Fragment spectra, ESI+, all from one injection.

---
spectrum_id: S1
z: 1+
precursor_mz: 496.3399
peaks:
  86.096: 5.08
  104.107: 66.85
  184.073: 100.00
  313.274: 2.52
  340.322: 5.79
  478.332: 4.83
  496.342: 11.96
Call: [M+H]+ of LPC 16:0, C24H50NO7P (rule-based lipid annotation). Retention time: 21.2 min.
Peak assignments: 496.342 = precursor; 184.073 = C5H15NO4P+; 104.107 = C5H14NO+; 86.096 = C5H12N+

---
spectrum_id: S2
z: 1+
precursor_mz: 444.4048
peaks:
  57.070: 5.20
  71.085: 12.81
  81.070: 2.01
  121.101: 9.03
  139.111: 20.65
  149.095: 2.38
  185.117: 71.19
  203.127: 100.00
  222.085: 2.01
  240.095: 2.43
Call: Ion formula C26H54NO4+; adduct and structure open. Class: Fatty Acyls. (p = 1.00). Retention time: 21.3 min.
Peak assignments: 203.127 = C10H19O4+; 185.117 = C10H17O3+; 139.111 = C9H15O+; 121.101 = C9H13+; 71.085 = C5H11+; 57.070 = C4H9+

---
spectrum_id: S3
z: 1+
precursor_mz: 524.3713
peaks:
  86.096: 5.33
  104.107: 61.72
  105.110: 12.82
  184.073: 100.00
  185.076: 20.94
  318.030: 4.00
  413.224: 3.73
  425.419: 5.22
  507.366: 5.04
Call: Fragments are those of a lysophosphatidylcholine. Mass fits LPC 18:0, C26H54NO7P, as [M+H]+. The spectrum gives chain length, not branching or attachment site. Retention time: 21.0 min.
Peak assignments: 184.073 = C5H15NO4P+; 104.107 = C5H14NO+; 86.096 = C5H12N+

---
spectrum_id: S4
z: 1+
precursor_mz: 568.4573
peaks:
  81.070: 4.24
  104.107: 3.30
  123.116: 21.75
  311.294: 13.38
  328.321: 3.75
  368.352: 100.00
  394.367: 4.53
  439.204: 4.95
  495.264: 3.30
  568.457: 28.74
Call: Ion formula probably C33H62NO6+. (p = 0.85). Retention time: 21.3 min.
Peak assignments: 568.457 = precursor; 394.367 = C25H48NO2+; 368.352 = C23H46NO2+; 311.294 = C20H39O2+; 123.116 = C9H15+; 81.070 = C6H9+

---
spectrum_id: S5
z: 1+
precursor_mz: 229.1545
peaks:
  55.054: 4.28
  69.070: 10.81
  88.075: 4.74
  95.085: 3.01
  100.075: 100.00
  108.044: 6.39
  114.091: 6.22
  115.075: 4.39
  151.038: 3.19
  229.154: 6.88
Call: Ion formula probably C11H21N2O3+. (p = 0.81). Retention time: 21.3 min.
Peak assignments: 229.154 = precursor; 115.075 = C6H11O2+; 114.091 = C6H12NO+; 108.044 = C6H6NO+; 100.075 = C5H10NO+; 88.075 = C4H10NO+; 69.070 = C5H9+; 55.054 = C4H7+

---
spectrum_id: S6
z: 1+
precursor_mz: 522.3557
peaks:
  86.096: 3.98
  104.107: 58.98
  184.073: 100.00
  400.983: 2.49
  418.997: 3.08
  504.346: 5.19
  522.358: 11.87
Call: lysophosphatidylcholine; LPC 18:1; C26H52NO7P; [M+H]+. Retention time: 21.0 min.
Peak assignments: 522.358 = precursor; 184.073 = C5H15NO4P+; 104.107 = C5H14NO+

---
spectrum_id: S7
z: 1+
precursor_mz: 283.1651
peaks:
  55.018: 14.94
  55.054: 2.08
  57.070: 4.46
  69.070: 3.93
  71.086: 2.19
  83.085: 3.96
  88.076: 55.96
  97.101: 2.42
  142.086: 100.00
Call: Ion formula probably C14H23N2O4+. (p = 0.74). Retention time: 21.0 min.
Peak assignments: 142.086 = C7H12NO2+; 88.076 = C4H10NO+; 57.070 = C4H9+; 55.018 = C3H3O+

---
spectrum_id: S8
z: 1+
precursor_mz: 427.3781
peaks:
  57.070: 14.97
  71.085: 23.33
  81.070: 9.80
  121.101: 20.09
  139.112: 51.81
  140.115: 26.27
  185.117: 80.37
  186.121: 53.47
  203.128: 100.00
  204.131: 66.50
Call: Likely formula C26H50O4 ([M+H]+, ion C26H51O4+). Class: Fatty Acyls. (p = 0.99). Retention time: 21.2 min.
Ranked candidates for C26H50O4 [M+H]+: bis (2ethylhexyl) sebacate, CCCCC(CC)COC(=O)CCCCCCCCC(=O)OCC(CC)CCCC: 0.10; Dioctyl sebacate, CCCCCCCCOC(=O)CCCCCCCCC(=O)OCCCCCCCC: 0.10; bis(6-methylheptyl) decanedioate, CC(C)CCCCCOC(=O)CCCCCCCCC(=O)OCCCCCC(C)C: 0.03; something else: 0.77
Peak assignments: 203.128 = C10H19O4+; 185.117 = C10H17O3+; 139.112 = C9H15O+; 121.101 = C9H13+; 81.070 = C6H9+; 71.085 = C5H11+; 57.070 = C4H9+

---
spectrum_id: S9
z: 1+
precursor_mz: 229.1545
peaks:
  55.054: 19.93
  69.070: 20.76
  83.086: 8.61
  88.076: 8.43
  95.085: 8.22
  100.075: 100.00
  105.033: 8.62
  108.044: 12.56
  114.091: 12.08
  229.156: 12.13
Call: Ion formula probably C11H21N2O3+. (p = 0.81). Retention time: 21.0 min.
Peak assignments: 229.156 = precursor; 114.091 = C6H12NO+; 108.044 = C6H6NO+; 105.033 = C7H5O+; 100.075 = C5H10NO+; 95.085 = C7H11+; 88.076 = C4H10NO+; 83.086 = C6H11+; 69.070 = C5H9+; 55.054 = C4H7+

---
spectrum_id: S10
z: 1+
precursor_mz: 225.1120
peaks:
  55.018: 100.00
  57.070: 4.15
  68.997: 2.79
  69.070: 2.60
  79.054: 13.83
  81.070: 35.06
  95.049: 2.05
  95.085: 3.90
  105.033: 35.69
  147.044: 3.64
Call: Ion formula C12H17O4+; adduct and structure open. (p = 0.99). Retention time: 21.0 min.
Peak assignments: 105.033 = C7H5O+; 81.070 = C6H9+; 79.054 = C6H7+; 57.070 = C4H9+; 55.018 = C3H3O+

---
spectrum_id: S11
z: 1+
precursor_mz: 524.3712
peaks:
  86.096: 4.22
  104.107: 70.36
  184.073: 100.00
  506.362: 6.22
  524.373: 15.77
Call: LPC 18:0, C26H54NO7P, [M+H]+; lysophosphatidylcholine by its class-specific fragments. Retention time: 21.4 min.
Peak assignments: 524.373 = precursor; 184.073 = C5H15NO4P+; 104.107 = C5H14NO+; 86.096 = C5H12N+

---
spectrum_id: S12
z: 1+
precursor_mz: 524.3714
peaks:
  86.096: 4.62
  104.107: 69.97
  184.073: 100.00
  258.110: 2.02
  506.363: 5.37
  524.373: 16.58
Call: Lipid: LPC 18:0 (C26H54NO7P, [M+H]+). Retention time: 21.2 min.
Peak assignments: 524.373 = precursor; 184.073 = C5H15NO4P+; 104.107 = C5H14NO+; 86.096 = C5H12N+

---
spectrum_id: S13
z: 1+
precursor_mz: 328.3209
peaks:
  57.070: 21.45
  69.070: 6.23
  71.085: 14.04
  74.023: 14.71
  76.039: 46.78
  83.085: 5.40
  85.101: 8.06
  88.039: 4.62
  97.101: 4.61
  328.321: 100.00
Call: Likely formula C20H41NO2 ([M+H]+, ion C20H42NO2+). Class: Carboxylic acids and derivatives. (p = 0.99). Retention time: 21.2 min.
Peak assignments: 328.321 = precursor; 97.101 = C7H13+; 88.039 = C3H6NO2+; 85.101 = C6H13+; 83.085 = C6H11+; 76.039 = C2H6NO2+; 74.023 = C2H4NO2+; 71.085 = C5H11+; 69.070 = C5H9+; 57.070 = C4H9+

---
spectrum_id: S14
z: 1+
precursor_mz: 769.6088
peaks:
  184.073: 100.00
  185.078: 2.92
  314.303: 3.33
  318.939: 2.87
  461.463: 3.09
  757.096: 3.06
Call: No annotation. Retention time: 21.0 min.

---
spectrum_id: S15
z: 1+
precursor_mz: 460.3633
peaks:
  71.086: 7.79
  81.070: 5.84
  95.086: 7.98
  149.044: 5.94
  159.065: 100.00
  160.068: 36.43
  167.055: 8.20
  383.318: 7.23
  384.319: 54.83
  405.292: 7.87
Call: Likely formula C25H46O6 ([M+NH4]+, ion C25H50NO6+). Class: Glycerolipids. (p = 0.98). Retention time: 21.0 min.
Peak assignments: 167.055 = C5H11O6+; 159.065 = C7H11O4+; 149.044 = C5H9O5+; 95.086 = C7H11+; 81.070 = C6H9+; 71.086 = C5H11+

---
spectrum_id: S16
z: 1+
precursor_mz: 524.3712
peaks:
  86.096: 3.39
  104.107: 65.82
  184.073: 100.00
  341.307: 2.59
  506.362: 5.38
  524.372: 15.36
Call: Fragments are those of a lysophosphatidylcholine. Mass fits LPC 18:0, C26H54NO7P, as [M+H]+. Retention time: 21.0 min.
Peak assignments: 524.372 = precursor; 184.073 = C5H15NO4P+; 104.107 = C5H14NO+

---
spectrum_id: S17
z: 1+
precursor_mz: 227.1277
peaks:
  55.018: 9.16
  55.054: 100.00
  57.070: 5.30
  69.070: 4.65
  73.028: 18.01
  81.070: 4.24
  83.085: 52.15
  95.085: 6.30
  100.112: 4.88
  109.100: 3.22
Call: Ion formula C12H19O4+; adduct and structure open. (p = 1.00). Retention time: 21.2 min.
Peak assignments: 95.085 = C7H11+; 83.085 = C6H11+; 81.070 = C6H9+; 73.028 = C3H5O2+; 69.070 = C5H9+; 57.070 = C4H9+; 55.054 = C4H7+; 55.018 = C3H3O+

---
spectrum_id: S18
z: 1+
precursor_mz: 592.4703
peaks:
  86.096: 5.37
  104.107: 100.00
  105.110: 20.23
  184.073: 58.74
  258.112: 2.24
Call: Lipid LPC O-24:1 (C32H66NO6P, [M+H]+); chains and positions are not fixed. (p = 0.93). Retention time: 21.1 min.
Peak assignments: 184.073 = C5H15NO4P+; 104.107 = C5H14NO+; 86.096 = C5H12N+

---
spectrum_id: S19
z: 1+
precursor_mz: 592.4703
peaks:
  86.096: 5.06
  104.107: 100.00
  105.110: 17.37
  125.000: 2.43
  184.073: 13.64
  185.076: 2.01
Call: Lipid LPC O-24:1 (C32H66NO6P, [M+H]+); chains and positions are not fixed. (p = 0.94). Retention time: 21.4 min.
Peak assignments: 184.073 = C5H15NO4P+; 104.107 = C5H14NO+; 86.096 = C5H12N+

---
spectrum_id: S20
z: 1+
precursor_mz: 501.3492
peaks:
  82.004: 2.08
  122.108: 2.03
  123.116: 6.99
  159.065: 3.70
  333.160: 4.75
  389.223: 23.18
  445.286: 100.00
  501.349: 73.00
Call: Likely formula C31H49O3P ([M+H]+, ion C31H50O3P+). Class: Benzene and substituted derivatives. (p = 0.92). Retention time: 21.1 min.
Peak assignments: 501.349 = precursor; 445.286 = C27H42O3P+ (loss of C4H8); 389.223 = C23H34O3P+; 333.160 = C19H26O3P+; 123.116 = C9H15+

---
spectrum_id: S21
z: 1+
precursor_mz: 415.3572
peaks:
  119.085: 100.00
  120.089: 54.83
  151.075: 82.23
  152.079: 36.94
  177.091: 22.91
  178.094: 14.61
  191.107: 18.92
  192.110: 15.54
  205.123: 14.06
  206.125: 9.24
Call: Ion formula C28H47O2+; adduct and structure open. (p = 0.94). Retention time: 21.3 min.
Ranked candidates for C28H46O2 [M+H]+: CC(C)=CCCC(C)CCCC(C)CCCC1(C)CCc2cc(O)c(C)c(C)c2O1: 0.23; CC(=CCCC1(C)CCc2c(C)c(O)cc(C)c2O1)CCCC(C)CCCC(C)C: 0.16; CC(=CCC1=C(C)C(=O)C=C(C)C1=O)CCCC(C)CCCC(C)CCCC(C)C: 0.03; something else: 0.58
Peak assignments: 205.123 = C13H17O2+; 191.107 = C12H15O2+; 177.091 = C11H13O2+; 151.075 = C9H11O2+; 119.085 = C9H11+

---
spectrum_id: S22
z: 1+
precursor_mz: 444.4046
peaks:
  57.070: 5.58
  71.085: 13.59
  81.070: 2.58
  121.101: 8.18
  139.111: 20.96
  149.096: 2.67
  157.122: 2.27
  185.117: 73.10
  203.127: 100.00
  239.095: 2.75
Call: Ion formula C26H54NO4+; adduct and structure open. Class: Fatty Acyls. (p = 1.00). Retention time: 21.1 min.
Peak assignments: 203.127 = C10H19O4+; 185.117 = C10H17O3+; 139.111 = C9H15O+; 121.101 = C9H13+; 71.085 = C5H11+; 57.070 = C4H9+

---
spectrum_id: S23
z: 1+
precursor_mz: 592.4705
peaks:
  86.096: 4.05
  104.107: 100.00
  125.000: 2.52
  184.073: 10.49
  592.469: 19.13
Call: Lipid LPC O-24:1 (C32H66NO6P, [M+H]+); chains and positions are not fixed. (p = 0.95). Retention time: 21.0 min.
Peak assignments: 592.469 = precursor; 184.073 = C5H15NO4P+; 104.107 = C5H14NO+; 86.096 = C5H12N+

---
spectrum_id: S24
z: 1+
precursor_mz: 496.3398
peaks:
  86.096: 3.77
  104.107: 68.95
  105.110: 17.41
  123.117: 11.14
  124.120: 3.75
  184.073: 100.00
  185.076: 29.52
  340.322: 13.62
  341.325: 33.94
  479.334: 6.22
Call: LPC 16:0, C24H50NO7P, [M+H]+; lysophosphatidylcholine by its class-specific fragments. The spectrum gives chain length, not branching or attachment site. Retention time: 21.2 min.
Peak assignments: 184.073 = C5H15NO4P+; 123.117 = C9H15+; 104.107 = C5H14NO+

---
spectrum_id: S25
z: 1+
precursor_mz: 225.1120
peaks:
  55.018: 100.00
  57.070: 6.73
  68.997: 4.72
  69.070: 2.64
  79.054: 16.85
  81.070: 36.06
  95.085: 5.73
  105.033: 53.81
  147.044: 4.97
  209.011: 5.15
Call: Likely formula C12H16O4 ([M+H]+, ion C12H17O4+). (p = 0.93). Retention time: 21.2 min.
Ranked candidates for C12H16O4 [M+H]+: (2-prop-2-enoyloxycyclohexyl) prop-2-enoate, C=CC(=O)OC1CCCCC1OC(=O)C=C: 0.08; (4-prop-2-enoyloxycyclohexyl) prop-2-enoate, C=CC(=O)OC1CCC(OC(=O)C=C)CC1: 0.08; (3-prop-2-enoyloxycyclohexyl) prop-2-enoate, C=CC(=O)OC1CCCC(OC(=O)C=C)C1: 0.03; something else: 0.81
Peak assignments: 147.044 = C9H7O2+ (loss of C3H10O2); 105.033 = C7H5O+; 95.085 = C7H11+; 81.070 = C6H9+; 79.054 = C6H7+; 68.997 = C3HO2+; 57.070 = C4H9+; 55.018 = C3H3O+

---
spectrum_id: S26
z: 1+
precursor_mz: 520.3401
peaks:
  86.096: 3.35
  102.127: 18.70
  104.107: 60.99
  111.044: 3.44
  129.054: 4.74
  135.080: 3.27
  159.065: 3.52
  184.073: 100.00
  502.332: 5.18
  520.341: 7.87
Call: Fragments are those of a lysophosphatidylcholine. Mass fits LPC 18:2, C26H50NO7P, as [M+H]+. Retention time: 21.1 min.
Peak assignments: 520.341 = precursor; 184.073 = C5H15NO4P+; 129.054 = C6H9O3+; 104.107 = C5H14NO+; 102.127 = C6H16N+

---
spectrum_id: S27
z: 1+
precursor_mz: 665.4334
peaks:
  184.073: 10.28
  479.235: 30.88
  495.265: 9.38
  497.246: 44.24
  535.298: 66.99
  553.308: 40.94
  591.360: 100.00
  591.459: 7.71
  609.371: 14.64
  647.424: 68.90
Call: No annotation. Retention time: 21.1 min.

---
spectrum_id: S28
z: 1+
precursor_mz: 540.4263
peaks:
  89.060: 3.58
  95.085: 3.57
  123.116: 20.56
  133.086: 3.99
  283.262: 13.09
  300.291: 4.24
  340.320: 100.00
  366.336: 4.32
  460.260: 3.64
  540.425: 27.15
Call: Ion formula C31H58NO6+; adduct and structure open. Class: Fatty Acyls. (p = 0.99). Retention time: 20.9 min.
Peak assignments: 540.425 = precursor; 366.336 = C23H44NO2+; 340.320 = C21H42NO2+; 283.262 = C18H35O2+; 123.116 = C9H15+

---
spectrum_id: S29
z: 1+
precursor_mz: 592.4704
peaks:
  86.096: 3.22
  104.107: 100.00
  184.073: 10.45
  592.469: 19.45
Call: Lipid LPC O-24:1 (C32H66NO6P, [M+H]+); chains and positions are not fixed. (p = 0.95). Retention time: 21.3 min.
Peak assignments: 592.469 = precursor; 184.073 = C5H15NO4P+; 104.107 = C5H14NO+

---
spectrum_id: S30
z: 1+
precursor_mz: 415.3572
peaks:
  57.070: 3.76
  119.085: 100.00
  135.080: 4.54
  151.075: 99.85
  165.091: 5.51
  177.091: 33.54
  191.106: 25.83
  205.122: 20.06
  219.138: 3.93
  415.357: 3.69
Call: Ion formula C28H47O2+; adduct and structure open. (p = 0.98). Retention time: 21.0 min.
Peak assignments: 415.357 = precursor; 205.122 = C13H17O2+; 191.106 = C12H15O2+; 177.091 = C11H13O2+; 165.091 = C10H13O2+; 151.075 = C9H11O2+; 135.080 = C9H11O+; 119.085 = C9H11+

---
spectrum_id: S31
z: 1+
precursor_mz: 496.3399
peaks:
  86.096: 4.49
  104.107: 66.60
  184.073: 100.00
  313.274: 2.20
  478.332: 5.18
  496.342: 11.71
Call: Level 3: LPC 16:0 | C24H50NO7P | [M+H]+. Retention time: 20.9 min.
Peak assignments: 496.342 = precursor; 184.073 = C5H15NO4P+; 104.107 = C5H14NO+; 86.096 = C5H12N+

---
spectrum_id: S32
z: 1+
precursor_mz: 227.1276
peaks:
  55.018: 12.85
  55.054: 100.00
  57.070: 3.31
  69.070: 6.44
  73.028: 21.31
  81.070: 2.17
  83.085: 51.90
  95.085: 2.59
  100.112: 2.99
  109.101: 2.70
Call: Likely formula C12H18O4 ([M+H]+, ion C12H19O4+). (p = 0.98). Retention time: 21.4 min.
Ranked candidates for C12H18O4 [M+H]+: 1,6-Bis(acryloyloxy)hexane, C=CC(=O)OCCCCCCOC(=O)C=C: 0.49; (3-methyl-5-prop-2-enoyloxypentyl) prop-2-enoate, C=CC(=O)OCCC(C)CCOC(=O)C=C: 0.07; 2-prop-2-enoyloxyhexyl prop-2-enoate, C=CC(=O)OCC(CCCC)OC(=O)C=C: 0.04; 5-prop-2-enoyloxyhexyl prop-2-enoate, C=CC(=O)OCCCCC(C)OC(=O)C=C: 0.04; something else: 0.36
Peak assignments: 83.085 = C6H11+; 73.028 = C3H5O2+; 69.070 = C5H9+; 55.054 = C4H7+; 55.018 = C3H3O+

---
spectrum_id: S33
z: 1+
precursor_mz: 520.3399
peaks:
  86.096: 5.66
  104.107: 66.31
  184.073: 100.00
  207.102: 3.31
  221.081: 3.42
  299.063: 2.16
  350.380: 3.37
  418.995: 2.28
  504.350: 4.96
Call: Fragments are those of a lysophosphatidylcholine. Mass fits LPC 18:2, C26H50NO7P, as [M+H]+. The chain is known only by its carbons and double bonds. Retention time: 21.2 min.
Peak assignments: 184.073 = C5H15NO4P+; 104.107 = C5H14NO+; 86.096 = C5H12N+

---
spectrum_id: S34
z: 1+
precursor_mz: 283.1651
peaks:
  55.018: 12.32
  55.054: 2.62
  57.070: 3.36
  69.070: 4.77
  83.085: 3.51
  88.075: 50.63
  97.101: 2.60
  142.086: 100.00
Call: Ion formula probably C14H23N2O4+. (p = 0.74). Retention time: 21.3 min.
Peak assignments: 142.086 = C7H12NO2+; 88.075 = C4H10NO+; 69.070 = C5H9+; 55.018 = C3H3O+

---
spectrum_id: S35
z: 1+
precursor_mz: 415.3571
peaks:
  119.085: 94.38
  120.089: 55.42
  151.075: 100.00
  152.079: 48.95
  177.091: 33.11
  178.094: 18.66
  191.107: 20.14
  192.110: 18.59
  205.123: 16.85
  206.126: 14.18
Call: Ion formula C28H47O2+; adduct and structure open. (p = 0.94). Retention time: 21.1 min.
Ranked candidates for C28H46O2 [M+H]+: CC(C)=CCCC(C)CCCC(C)CCCC1(C)CCc2cc(O)c(C)c(C)c2O1: 0.23; CC(=CCCC1(C)CCc2c(C)c(O)cc(C)c2O1)CCCC(C)CCCC(C)C: 0.16; CC(=CCC1=C(C)C(=O)C=C(C)C1=O)CCCC(C)CCCC(C)CCCC(C)C: 0.03; something else: 0.58
Peak assignments: 205.123 = C13H17O2+; 191.107 = C12H15O2+; 177.091 = C11H13O2+; 151.075 = C9H11O2+; 119.085 = C9H11+

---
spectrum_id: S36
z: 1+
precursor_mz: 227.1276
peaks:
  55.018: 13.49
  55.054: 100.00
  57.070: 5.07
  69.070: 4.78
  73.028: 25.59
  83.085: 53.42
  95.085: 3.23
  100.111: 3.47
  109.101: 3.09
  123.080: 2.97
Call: Ion formula C12H19O4+; adduct and structure open. (p = 1.00). Retention time: 21.0 min.
Peak assignments: 83.085 = C6H11+; 73.028 = C3H5O2+; 69.070 = C5H9+; 57.070 = C4H9+; 55.054 = C4H7+; 55.018 = C3H3O+

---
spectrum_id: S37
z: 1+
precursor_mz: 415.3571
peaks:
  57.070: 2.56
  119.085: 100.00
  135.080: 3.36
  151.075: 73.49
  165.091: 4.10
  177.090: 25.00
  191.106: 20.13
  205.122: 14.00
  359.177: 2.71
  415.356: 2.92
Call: Ion formula C28H47O2+; adduct and structure open. (p = 0.98). Retention time: 21.2 min.
Peak assignments: 415.356 = precursor; 205.122 = C13H17O2+; 191.106 = C12H15O2+; 177.090 = C11H13O2+; 165.091 = C10H13O2+; 151.075 = C9H11O2+; 119.085 = C9H11+

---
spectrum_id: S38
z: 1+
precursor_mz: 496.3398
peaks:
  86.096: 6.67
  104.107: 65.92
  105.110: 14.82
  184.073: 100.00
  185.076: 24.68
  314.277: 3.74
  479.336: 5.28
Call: lysophosphatidylcholine; LPC 16:0; C24H50NO7P; [M+H]+. Retention time: 21.0 min.
Peak assignments: 184.073 = C5H15NO4P+; 104.107 = C5H14NO+; 86.096 = C5H12N+

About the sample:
Sample origin: Homo sapiens
MS platform: Orbitrap Eclipse
Preparation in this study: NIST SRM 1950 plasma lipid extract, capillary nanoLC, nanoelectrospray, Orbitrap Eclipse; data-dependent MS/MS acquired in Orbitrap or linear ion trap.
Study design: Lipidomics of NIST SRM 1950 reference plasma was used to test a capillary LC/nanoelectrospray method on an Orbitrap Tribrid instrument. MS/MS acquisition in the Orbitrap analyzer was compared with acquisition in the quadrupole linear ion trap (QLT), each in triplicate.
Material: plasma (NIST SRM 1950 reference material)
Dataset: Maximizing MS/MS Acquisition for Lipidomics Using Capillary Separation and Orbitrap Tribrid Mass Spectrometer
